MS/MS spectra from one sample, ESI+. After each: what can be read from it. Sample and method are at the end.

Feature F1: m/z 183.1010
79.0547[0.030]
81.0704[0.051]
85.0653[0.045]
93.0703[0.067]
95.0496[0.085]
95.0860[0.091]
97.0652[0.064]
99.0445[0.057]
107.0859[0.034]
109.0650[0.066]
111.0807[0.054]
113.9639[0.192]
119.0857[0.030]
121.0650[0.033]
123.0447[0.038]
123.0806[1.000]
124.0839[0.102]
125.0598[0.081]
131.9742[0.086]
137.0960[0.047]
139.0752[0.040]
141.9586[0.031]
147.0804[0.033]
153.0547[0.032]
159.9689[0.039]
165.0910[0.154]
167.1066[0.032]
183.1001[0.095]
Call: Composition C10H15O3+; not identified further. (p = 0.99). Observed at 1.4 min.
Fragment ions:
- 81.0704 C6H9+
- 85.0653 C5H9O+
- 93.0703 C7H9+
- 95.0496 C6H7O+
- 95.0860 C7H11+
- 97.0652 C6H9O+
- 99.0445 C5H7O2+
- 109.0650 C7H9O+
- 111.0807 C7H11O+
- 123.0806 C8H11O+
- 125.0598 C7H9O2+
- 137.0960 C9H13O+
- 165.0910 C10H13O2+
- 183.1001 C10H15O3+ (precursor)

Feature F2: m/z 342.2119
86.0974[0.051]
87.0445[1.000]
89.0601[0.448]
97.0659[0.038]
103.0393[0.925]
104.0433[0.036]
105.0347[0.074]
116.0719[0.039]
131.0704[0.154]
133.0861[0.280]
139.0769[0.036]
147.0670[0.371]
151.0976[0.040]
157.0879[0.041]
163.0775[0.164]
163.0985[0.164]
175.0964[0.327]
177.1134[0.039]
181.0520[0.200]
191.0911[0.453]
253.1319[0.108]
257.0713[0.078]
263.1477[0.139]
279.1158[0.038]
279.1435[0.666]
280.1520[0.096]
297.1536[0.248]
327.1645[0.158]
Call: Composition C14H32NO8+; not identified further. (p = 0.96). Observed at 1.6 min.
Fragment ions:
- 87.0445 C4H7O2+
- 89.0601 C4H9O2+
- 103.0393 C4H7O3+
- 131.0704 C6H11O3+
- 163.0985 C10H13NO+•
- 175.0964 C8H15O4+
- 279.1435 C12H23O7+
- 297.1536 C12H25O8+

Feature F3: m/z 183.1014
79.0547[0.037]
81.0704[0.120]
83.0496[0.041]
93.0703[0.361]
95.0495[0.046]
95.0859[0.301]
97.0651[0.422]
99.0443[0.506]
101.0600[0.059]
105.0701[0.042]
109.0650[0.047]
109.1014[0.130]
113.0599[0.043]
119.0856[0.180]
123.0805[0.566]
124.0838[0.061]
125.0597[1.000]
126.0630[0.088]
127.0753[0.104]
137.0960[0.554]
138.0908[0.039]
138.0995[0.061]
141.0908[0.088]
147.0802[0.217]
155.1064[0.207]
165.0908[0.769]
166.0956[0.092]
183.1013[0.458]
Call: Composition C10H15O3+; not identified further. (p = 1.00). Observed at 1.6 min.
Fragment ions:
- 81.0704 C6H9+
- 83.0496 C5H7O+
- 93.0703 C7H9+
- 95.0495 C6H7O+
- 95.0859 C7H11+
- 97.0651 C6H9O+
- 99.0443 C5H7O2+
- 101.0600 C5H9O2+
- 105.0701 C8H9+
- 109.0650 C7H9O+
- 109.1014 C8H13+
- 113.0599 C6H9O2+
- 119.0856 C9H11+
- 123.0805 C8H11O+
- 125.0597 C7H9O2+
- 127.0753 C7H11O2+
- 137.0960 C9H13O+
- 141.0908 C8H13O2+
- 147.0802 C10H11O+
- 155.1064 C9H15O2+
- 165.0908 C10H13O2+
- 183.1013 C10H15O3+ (precursor)

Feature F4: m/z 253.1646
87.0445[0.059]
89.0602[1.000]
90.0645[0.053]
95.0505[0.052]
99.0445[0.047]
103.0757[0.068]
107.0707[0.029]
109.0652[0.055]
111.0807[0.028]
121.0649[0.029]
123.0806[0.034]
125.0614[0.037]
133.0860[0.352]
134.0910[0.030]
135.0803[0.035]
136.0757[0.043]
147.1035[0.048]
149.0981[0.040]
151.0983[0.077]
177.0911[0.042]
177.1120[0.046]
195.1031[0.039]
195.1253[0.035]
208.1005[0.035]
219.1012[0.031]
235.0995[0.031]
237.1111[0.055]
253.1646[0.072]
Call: Likely formula C11H24O6 ([M+H]+, ion C11H25O6+). Class: Organooxygen compounds. (p = 0.99). Observed at 1.7 min.
Fragment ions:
- 87.0445 C4H7O2+
- 89.0602 C4H9O2+
- 99.0445 C5H7O2+
- 103.0757 C5H11O2+
- 109.0652 C7H9O+
- 177.1120 C8H17O4+
- 253.1646 C11H25O6+ (precursor)

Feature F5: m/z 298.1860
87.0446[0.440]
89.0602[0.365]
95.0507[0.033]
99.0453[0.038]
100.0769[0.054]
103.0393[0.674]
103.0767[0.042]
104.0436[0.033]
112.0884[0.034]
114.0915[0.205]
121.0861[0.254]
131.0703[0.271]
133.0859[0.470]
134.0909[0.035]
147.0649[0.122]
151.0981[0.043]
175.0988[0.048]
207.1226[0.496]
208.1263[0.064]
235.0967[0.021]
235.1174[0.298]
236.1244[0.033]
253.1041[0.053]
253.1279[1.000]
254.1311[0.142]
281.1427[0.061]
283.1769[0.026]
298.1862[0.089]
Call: Composition C12H28NO7+; not identified further. Class: Carboxylic acids and derivatives. (p = 1.00). Observed at 1.2 min.
Fragment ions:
- 87.0446 C4H7O2+
- 89.0602 C4H9O2+
- 103.0393 C4H7O3+
- 121.0861 C5H13O3+
- 131.0703 C6H11O3+
- 147.0649 C6H11O4+
- 207.1226 C9H19O5+
- 235.1174 C10H19O6+
- 253.1279 C10H21O7+
- 298.1862 C12H28NO7+ (precursor)

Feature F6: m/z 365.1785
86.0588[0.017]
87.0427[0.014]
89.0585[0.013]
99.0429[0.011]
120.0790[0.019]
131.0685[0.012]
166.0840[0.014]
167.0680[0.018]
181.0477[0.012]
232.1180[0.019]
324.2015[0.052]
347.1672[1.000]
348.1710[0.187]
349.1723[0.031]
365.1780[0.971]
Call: Unknown. Observed at 1.7 min.

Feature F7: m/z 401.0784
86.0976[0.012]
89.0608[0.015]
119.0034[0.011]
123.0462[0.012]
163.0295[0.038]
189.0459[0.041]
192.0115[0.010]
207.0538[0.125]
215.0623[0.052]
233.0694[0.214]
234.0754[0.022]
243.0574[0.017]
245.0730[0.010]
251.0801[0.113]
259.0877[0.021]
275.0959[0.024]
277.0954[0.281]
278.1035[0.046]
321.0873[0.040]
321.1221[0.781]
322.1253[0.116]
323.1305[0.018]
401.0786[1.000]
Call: Not annotated. Observed at 1.3 min.

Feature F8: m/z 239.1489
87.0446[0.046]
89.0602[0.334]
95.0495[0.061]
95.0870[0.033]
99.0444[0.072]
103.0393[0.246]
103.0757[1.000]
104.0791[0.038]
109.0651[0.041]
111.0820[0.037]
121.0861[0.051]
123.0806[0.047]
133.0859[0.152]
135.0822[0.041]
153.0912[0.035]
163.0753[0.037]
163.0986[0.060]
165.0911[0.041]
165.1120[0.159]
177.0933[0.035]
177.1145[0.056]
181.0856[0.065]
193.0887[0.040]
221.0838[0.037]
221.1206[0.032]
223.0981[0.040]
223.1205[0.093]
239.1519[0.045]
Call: Likely formula C10H22O6 ([M+H]+, ion C10H23O6+). (p = 0.98). Observed at 1.5 min.
Fragment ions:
- 87.0446 C4H7O2+
- 89.0602 C4H9O2+
- 95.0495 C6H7O+
- 99.0444 C5H7O2+
- 103.0393 C4H7O3+
- 103.0757 C5H11O2+
- 109.0651 C7H9O+
- 121.0861 C5H13O3+
- 123.0806 C8H11O+
- 165.1120 C7H17O4+
- 239.1519 C10H23O6+ (precursor)

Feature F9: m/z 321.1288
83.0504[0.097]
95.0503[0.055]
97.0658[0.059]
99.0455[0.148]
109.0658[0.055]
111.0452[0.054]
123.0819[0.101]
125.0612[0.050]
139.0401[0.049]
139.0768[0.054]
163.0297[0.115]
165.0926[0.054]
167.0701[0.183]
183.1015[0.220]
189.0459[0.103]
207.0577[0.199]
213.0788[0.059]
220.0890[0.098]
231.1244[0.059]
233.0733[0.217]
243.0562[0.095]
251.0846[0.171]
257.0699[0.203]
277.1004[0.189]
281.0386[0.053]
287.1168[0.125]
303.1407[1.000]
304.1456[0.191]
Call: No annotation. Observed at 1.6 min.

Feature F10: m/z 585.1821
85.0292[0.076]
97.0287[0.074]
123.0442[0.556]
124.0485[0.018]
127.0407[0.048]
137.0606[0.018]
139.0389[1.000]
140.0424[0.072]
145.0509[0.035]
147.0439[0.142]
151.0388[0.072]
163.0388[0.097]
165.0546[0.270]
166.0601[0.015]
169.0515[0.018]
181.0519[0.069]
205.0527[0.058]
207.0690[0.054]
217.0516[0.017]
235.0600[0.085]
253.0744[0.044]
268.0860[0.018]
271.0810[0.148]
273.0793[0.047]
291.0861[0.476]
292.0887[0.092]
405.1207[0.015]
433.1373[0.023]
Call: Composition C26H33O15+; not identified further. Class: Flavonoids. (p = 1.00). Observed at 1.7 min.
Fragment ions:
- 85.0292 C4H5O2+
- 97.0287 C5H5O2+
- 123.0442 C7H7O2+
- 139.0389 C7H7O3+
- 147.0439 C9H7O2+
- 151.0388 C8H7O3+
- 163.0388 C9H7O3+
- 165.0546 C9H9O3+
- 235.0600 C12H11O5+
- 271.0810 C12H15O7+
- 291.0861 C15H15O6+

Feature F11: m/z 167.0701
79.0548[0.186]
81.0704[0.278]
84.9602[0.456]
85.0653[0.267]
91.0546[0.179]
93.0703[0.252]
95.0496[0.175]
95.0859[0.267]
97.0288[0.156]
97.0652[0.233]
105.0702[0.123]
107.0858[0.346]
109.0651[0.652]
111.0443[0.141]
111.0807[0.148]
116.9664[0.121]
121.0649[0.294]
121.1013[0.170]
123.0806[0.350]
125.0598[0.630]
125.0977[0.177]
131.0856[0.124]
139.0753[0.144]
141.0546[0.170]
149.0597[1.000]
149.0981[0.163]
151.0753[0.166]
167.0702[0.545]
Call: Composition C9H11O3+; not identified further. (p = 1.00). Observed at 1.1 min.
Fragment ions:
- 79.0548 C6H7+
- 81.0704 C6H9+
- 85.0653 C5H9O+
- 91.0546 C7H7+
- 93.0703 C7H9+
- 95.0496 C6H7O+
- 95.0859 C7H11+
- 97.0288 C5H5O2+
- 97.0652 C6H9O+
- 105.0702 C8H9+
- 109.0651 C7H9O+
- 111.0443 C6H7O2+
- 111.0807 C7H11O+
- 121.0649 C8H9O+
- 123.0806 C8H11O+
- 125.0598 C7H9O2+
- 139.0753 C8H11O2+
- 141.0546 C7H9O3+
- 149.0597 C9H9O2+
- 167.0702 C9H11O3+ (precursor)

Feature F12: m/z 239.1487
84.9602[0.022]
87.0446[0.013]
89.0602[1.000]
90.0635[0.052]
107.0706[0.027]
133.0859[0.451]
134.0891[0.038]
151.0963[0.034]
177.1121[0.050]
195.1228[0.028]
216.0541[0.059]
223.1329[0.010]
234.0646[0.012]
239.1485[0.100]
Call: Composition C10H23O6+; not identified further. Class: Organooxygen compounds. Possibly formed in the source. (p = 1.00). Observed at 1.1 min.
Fragment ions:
- 89.0602 C4H9O2+
- 177.1121 C8H17O4+
- 239.1485 C10H23O6+ (precursor)

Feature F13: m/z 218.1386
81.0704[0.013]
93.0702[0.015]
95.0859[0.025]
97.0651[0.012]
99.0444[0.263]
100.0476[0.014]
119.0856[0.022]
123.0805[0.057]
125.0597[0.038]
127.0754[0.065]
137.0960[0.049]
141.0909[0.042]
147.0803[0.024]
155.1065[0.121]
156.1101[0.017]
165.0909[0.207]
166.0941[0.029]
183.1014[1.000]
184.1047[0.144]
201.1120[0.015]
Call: Likely formula C10H16O4 ([M+NH4]+, ion C10H20NO4+). (p = 0.99). Observed at 1.6 min.
Fragment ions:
- 99.0444 C5H7O2+
- 123.0805 C8H11O+
- 127.0754 C7H11O2+
- 137.0960 C9H13O+
- 141.0909 C8H13O2+
- 155.1065 C9H15O2+
- 165.0909 C10H13O2+
- 183.1014 C10H15O3+
Possible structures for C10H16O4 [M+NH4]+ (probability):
- 0.18 6,9-dioxo-decanoic acid, CC(=O)CCC(=O)CCCCC(=O)O
- 0.82 other

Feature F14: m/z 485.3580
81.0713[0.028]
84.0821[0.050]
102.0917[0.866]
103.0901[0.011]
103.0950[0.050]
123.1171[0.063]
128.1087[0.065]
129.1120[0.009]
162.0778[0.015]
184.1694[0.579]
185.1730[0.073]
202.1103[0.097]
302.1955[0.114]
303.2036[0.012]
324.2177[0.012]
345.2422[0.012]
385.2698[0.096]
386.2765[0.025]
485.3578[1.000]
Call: Likely formula C26H48N2O6 ([M+H]+, ion C26H49N2O6+). Class: Piperidines. (p = 0.98). Observed at 1.3 min.
Fragment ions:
- 102.0917 C5H12NO+
- 123.1171 C9H15+
- 184.1694 C11H22NO+
- 202.1103 C12H14N2O+•
- 302.1955 C15H28NO5+
- 385.2698 C20H37N2O5+
- 485.3578 C26H49N2O6+ (precursor)
Possible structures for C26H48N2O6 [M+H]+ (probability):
- 0.49 CC1(C)CC(OC(=O)CCC(=O)OC2CC(C)(C)N(CCO)C(C)(C)C2)CC(C)(C)N1CCO
- 0.05 CCON1C(C)(C)CC(OC(=O)CCC(=O)OC2CC(C)(C)N(OCC)C(C)(C)C2)CC1(C)C
- 0.46 other

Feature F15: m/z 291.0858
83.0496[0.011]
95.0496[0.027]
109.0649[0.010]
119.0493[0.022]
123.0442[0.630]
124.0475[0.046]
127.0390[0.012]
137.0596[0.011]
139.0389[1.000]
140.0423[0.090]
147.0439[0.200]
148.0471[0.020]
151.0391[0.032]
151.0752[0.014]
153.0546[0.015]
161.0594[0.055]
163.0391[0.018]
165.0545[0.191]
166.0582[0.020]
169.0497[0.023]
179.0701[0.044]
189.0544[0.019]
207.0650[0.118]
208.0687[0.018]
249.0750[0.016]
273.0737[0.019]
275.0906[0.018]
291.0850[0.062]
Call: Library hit: epicatechin; C15H14O6; [M+H]+; Oc1cc(O)c2c(c1)OC(c1ccc(O)c(O)c1)C(O)C2. Alternative with the same formula: 3`,4,4`,5,7-Pentahydroxyflavan (Oc1cc(O)c2c(c1)OC(c1ccc(O)c(O)c1)CC2O). (Phenylpropanoids and polyketides / Flavonoids). Observed at 1.5 min.
Fragment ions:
- 95.0496 C6H7O+
- 119.0493 C8H7O+
- 123.0442 C7H7O2+
- 139.0389 C7H7O3+
- 147.0439 C9H7O2+
- 151.0391 C8H7O3+
- 161.0594 C10H9O2+
- 163.0391 C9H7O3+
- 165.0545 C9H9O3+
- 169.0497 C8H9O4+
- 179.0701 C10H11O3+
- 189.0544 C11H9O3+
- 207.0650 C11H11O4+
- 249.0750 C13H13O5+
- 291.0850 C15H15O6+ (precursor)

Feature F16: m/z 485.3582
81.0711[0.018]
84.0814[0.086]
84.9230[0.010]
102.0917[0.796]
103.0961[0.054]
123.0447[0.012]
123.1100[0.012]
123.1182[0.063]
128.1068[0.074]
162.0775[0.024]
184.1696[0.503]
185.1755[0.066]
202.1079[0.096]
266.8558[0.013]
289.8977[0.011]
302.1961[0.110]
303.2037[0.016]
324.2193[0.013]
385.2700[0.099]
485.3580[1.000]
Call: Likely formula C26H48N2O6 ([M+H]+, ion C26H49N2O6+). Class: Piperidines. (p = 0.97). Observed at 1.4 min.
Fragment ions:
- 84.0814 C5H10N+
- 102.0917 C5H12NO+
- 128.1068 C7H14NO+
- 184.1696 C11H22NO+
- 202.1079 C9H16NO4+
- 302.1961 C15H28NO5+
- 385.2700 C20H37N2O5+
- 485.3580 C26H49N2O6+ (precursor)
Possible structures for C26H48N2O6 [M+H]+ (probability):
- 0.49 CC1(C)CC(OC(=O)CCC(=O)OC2CC(C)(C)N(CCO)C(C)(C)C2)CC(C)(C)N1CCO
- 0.05 CCON1C(C)(C)CC(OC(=O)CCC(=O)OC2CC(C)(C)N(OCC)C(C)(C)C2)CC1(C)C
- 0.46 other

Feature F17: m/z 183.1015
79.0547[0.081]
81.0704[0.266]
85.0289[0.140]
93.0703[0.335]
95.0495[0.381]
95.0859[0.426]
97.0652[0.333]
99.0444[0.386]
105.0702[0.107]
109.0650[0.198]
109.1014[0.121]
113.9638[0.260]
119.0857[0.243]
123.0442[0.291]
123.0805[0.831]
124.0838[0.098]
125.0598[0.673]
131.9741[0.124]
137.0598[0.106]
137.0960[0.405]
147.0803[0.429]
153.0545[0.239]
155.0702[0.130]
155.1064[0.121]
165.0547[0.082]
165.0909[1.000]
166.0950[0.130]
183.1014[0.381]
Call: Composition C10H15O3+; not identified further. (p = 1.00). Observed at 1.7 min.
Fragment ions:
- 79.0547 C6H7+
- 81.0704 C6H9+
- 85.0289 C4H5O2+
- 93.0703 C7H9+
- 95.0495 C6H7O+
- 95.0859 C7H11+
- 97.0652 C6H9O+
- 99.0444 C5H7O2+
- 105.0702 C8H9+
- 109.0650 C7H9O+
- 109.1014 C8H13+
- 119.0857 C9H11+
- 123.0442 C7H7O2+
- 123.0805 C8H11O+
- 125.0598 C7H9O2+
- 137.0598 C8H9O2+
- 137.0960 C9H13O+
- 147.0803 C10H11O+
- 153.0545 C8H9O3+
- 155.0702 C8H11O3+
- 155.1064 C9H15O2+
- 165.0909 C10H13O2+
- 183.1014 C10H15O3+ (precursor)

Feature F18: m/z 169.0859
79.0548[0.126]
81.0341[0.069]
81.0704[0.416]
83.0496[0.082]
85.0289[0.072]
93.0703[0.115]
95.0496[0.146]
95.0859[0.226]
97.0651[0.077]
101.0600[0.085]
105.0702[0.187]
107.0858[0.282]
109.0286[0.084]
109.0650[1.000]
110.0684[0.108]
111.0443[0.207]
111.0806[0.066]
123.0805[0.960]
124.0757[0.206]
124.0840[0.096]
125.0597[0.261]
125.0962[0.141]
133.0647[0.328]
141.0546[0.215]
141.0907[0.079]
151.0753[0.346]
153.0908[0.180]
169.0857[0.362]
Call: Composition C9H13O3+; not identified further. (p = 1.00). Observed at 1.3 min.
Fragment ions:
- 79.0548 C6H7+
- 81.0341 C5H5O+
- 81.0704 C6H9+
- 83.0496 C5H7O+
- 85.0289 C4H5O2+
- 93.0703 C7H9+
- 95.0496 C6H7O+
- 95.0859 C7H11+
- 97.0651 C6H9O+
- 101.0600 C5H9O2+
- 105.0702 C8H9+
- 107.0858 C8H11+
- 109.0286 C6H5O2+
- 109.0650 C7H9O+
- 111.0443 C6H7O2+
- 111.0806 C7H11O+
- 123.0805 C8H11O+
- 125.0597 C7H9O2+
- 125.0962 C8H13O+
- 133.0647 C9H9O+
- 141.0546 C7H9O3+
- 141.0907 C8H13O2+
- 151.0753 C9H11O2+
- 169.0857 C9H13O3+ (precursor)

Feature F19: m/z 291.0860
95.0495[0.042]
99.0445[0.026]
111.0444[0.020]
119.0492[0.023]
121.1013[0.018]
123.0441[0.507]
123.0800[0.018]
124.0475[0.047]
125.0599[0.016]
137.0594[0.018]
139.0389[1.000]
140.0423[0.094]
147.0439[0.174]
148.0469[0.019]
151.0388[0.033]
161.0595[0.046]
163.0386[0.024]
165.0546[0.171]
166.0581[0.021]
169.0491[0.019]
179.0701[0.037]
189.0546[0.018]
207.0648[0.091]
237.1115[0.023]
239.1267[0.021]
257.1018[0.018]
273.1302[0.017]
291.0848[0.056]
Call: epicatechin, C15H14O6, [M+H]+, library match (level 2). SMILES Oc1cc(C2Oc3cc(O)cc(O)c3CC2O)ccc1O Alternative with the same formula: 3`,4,4`,5,7-Pentahydroxyflavan (Oc1cc(O)c2c(c1)OC(c1ccc(O)c(O)c1)CC2O). Class: Phenylpropanoids and polyketides > Flavonoids. Observed at 1.7 min.
Fragment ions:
- 95.0495 C6H7O+
- 119.0492 C8H7O+
- 123.0441 C7H7O2+
- 139.0389 C7H7O3+
- 147.0439 C9H7O2+
- 151.0388 C8H7O3+
- 161.0595 C10H9O2+
- 163.0386 C9H7O3+
- 165.0546 C9H9O3+
- 169.0491 C8H9O4+
- 179.0701 C10H11O3+
- 189.0546 C11H9O3+
- 207.0648 C11H11O4+
- 291.0848 C15H15O6+ (precursor)

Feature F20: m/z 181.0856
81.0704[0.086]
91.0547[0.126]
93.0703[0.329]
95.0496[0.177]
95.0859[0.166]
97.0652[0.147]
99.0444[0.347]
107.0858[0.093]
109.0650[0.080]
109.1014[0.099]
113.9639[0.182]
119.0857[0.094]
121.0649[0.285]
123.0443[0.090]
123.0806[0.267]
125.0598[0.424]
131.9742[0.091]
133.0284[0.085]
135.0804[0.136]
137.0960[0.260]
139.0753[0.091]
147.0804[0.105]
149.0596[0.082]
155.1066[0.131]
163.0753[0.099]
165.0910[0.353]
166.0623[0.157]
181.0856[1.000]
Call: Best ion formula, uncertain: C10H13O3+. (p = 0.88). Observed at 1.5 min.
Fragment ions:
- 81.0704 C6H9+
- 91.0547 C7H7+
- 93.0703 C7H9+
- 95.0496 C6H7O+
- 95.0859 C7H11+
- 97.0652 C6H9O+
- 99.0444 C5H7O2+
- 107.0858 C8H11+
- 109.0650 C7H9O+
- 109.1014 C8H13+
- 119.0857 C9H11+
- 121.0649 C8H9O+
- 123.0443 C7H7O2+
- 123.0806 C8H11O+
- 125.0598 C7H9O2+
- 133.0284 C8H5O2+
- 135.0804 C9H11O+
- 137.0960 C9H13O+
- 139.0753 C8H11O2+
- 149.0596 C9H9O2+
- 163.0753 C10H11O2+
- 166.0623 C9H10O3+•
- 181.0856 C10H13O3+ (precursor)

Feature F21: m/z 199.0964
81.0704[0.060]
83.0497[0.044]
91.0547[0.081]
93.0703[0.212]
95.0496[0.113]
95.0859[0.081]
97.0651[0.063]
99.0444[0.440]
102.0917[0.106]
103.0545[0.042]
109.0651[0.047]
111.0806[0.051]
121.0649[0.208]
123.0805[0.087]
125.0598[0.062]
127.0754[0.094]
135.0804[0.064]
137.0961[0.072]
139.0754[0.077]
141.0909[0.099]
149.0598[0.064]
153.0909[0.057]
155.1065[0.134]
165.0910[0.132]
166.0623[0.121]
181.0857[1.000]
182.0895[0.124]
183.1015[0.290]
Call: Composition C10H15O4+; not identified further. (p = 1.00). Observed at 1.5 min.
Fragment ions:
- 81.0704 C6H9+
- 83.0497 C5H7O+
- 91.0547 C7H7+
- 93.0703 C7H9+
- 95.0496 C6H7O+
- 95.0859 C7H11+
- 97.0651 C6H9O+
- 99.0444 C5H7O2+
- 103.0545 C8H7+
- 109.0651 C7H9O+
- 111.0806 C7H11O+
- 121.0649 C8H9O+
- 123.0805 C8H11O+
- 125.0598 C7H9O2+
- 127.0754 C7H11O2+
- 135.0804 C9H11O+
- 137.0961 C9H13O+
- 139.0754 C8H11O2+
- 141.0909 C8H13O2+
- 149.0598 C9H9O2+
- 153.0909 C9H13O2+
- 155.1065 C9H15O2+
- 166.0623 C9H10O3+•
- 181.0857 C10H13O3+

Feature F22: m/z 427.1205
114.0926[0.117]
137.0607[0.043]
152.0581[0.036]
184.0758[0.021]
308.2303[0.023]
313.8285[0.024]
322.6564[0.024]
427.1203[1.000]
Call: No confident match or formula. Observed at 1.2 min.

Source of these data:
Organism: Homo sapiens
MS platform: Q Exactive
Study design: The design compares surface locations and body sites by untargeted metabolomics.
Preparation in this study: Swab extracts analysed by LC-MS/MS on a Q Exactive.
Material: skin swab
Area: right
Project: MS Human habitat Group 3
Repository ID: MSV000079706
